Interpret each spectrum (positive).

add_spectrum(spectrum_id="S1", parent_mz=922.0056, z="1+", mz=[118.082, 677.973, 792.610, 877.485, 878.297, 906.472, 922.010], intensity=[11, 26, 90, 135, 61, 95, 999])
No annotation. tR 2.4 min.

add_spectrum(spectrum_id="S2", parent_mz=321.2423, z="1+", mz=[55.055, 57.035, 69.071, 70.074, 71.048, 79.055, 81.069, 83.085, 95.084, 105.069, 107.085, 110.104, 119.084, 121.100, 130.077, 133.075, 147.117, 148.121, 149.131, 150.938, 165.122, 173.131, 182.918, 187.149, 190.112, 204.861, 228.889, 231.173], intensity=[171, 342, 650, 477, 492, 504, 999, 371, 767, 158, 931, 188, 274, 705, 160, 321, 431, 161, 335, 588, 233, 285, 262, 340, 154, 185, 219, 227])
Assigned ions: 147.117 C11H15+, 121.100 C9H13+, 107.085 C8H11+, 81.069 C6H9+, 79.055 C6H7+, 69.071 C5H9+. Composition C20H33O3+; not identified further. Confidence 0.99. tR 2.4 min.

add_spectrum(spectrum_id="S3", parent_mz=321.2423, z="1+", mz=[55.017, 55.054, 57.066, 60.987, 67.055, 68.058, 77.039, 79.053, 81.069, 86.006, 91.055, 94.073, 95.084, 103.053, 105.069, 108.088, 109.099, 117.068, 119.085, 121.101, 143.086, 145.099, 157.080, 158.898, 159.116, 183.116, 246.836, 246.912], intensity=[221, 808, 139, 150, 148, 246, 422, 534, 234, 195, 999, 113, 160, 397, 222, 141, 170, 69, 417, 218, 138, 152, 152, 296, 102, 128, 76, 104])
Assigned ions: 91.055 C7H7+, 79.053 C6H7+, 55.054 C4H7+. Composition C20H33O3+; not identified further. Confidence 1.00. tR 2.4 min.

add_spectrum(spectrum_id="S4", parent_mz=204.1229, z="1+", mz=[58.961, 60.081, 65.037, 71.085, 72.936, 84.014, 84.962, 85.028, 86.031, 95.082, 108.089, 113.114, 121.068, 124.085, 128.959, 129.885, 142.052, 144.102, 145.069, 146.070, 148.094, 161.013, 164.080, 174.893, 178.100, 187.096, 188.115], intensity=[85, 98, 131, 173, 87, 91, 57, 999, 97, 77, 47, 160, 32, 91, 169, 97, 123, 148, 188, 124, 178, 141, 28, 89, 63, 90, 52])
Assigned ions: 85.028 C4H5O2+, 71.085 C5H11+. Composition C9H18NO4+; not identified further. Confidence 1.00. tR 2.4 min.

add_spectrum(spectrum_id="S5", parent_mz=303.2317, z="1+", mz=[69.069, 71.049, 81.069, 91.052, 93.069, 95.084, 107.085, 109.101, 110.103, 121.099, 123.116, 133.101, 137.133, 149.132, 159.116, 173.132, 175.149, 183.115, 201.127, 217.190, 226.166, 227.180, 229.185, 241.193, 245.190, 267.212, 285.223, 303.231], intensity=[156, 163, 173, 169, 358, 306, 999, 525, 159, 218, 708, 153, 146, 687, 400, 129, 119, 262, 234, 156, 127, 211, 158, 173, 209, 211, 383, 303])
Peaks explained: 159.116 C12H15+, 149.132 C11H17+, 109.101 C8H13+, 107.085 C8H11+. Composition C20H31O2+; not identified further. Confidence 1.00. tR 2.4 min.

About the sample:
Organism or sample type: Tunicata
Acquired on: 6545 Q-TOF LC/MS
Preparation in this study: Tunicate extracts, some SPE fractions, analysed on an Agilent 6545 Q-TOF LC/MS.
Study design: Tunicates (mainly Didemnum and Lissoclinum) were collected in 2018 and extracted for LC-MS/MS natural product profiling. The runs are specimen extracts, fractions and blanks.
Method: Agilent 6545 Q-TOF LC/MS
Material: tunicate
Study: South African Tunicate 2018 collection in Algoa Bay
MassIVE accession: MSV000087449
